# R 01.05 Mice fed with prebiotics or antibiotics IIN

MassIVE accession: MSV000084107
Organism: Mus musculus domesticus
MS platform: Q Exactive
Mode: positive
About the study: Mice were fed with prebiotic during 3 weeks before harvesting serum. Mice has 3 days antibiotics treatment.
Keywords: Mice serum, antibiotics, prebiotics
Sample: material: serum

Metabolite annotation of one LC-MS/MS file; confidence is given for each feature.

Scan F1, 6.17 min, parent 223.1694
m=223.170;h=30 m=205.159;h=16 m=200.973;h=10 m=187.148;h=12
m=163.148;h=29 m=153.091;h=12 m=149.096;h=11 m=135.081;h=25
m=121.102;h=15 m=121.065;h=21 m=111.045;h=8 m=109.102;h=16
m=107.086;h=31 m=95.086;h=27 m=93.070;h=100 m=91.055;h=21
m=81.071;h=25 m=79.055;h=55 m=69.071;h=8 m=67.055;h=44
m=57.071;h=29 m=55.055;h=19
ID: Assigned ions: 93.070 C7H9+, 79.055 C6H7+, 67.055 C5H7+. Likely formula C14H22O2 ([M+H]+, ion C14H23O2+). (p = 0.76)

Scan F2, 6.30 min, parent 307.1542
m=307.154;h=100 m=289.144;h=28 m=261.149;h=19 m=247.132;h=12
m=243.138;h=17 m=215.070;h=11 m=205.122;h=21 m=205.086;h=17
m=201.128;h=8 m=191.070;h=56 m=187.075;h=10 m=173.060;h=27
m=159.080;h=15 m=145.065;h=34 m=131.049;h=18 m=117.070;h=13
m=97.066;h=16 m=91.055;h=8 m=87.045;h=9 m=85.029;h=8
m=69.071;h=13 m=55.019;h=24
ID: Main product ions: 191.070 C11H11O3+, 173.060 C11H9O2+, 145.065 C10H9O+, 55.019 C3H3O+. The ion is C17H23O5+. (p = 0.99)

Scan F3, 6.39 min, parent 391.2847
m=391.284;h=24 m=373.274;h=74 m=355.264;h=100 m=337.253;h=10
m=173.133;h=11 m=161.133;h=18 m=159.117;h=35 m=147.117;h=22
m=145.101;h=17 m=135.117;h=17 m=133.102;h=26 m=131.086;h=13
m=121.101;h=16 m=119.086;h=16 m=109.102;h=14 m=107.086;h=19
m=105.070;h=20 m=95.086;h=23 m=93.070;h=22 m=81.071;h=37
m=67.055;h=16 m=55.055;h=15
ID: Main product ions: 373.274 C24H37O3+, 355.264 C24H35O2+. Likely formula C24H38O4 ([M+H]+, ion C24H39O4+). Class: Steroids and steroid derivatives. (p = 0.80).
Candidates for C24H38O4 [M+H]+, with the chance of each: 0.09 CC(CCC(=O)O)C1CCC2C3CC(=O)C4CC(O)CCC4(C)C3CCC12C; 0.05 3beta,7beta-Dihydroxychol-5-en-24-oic Acid, CC(CCC(=O)O)C1CCC2C3C(O)C=C4CC(O)CCC4(C)C3CCC12C; 0.86 other
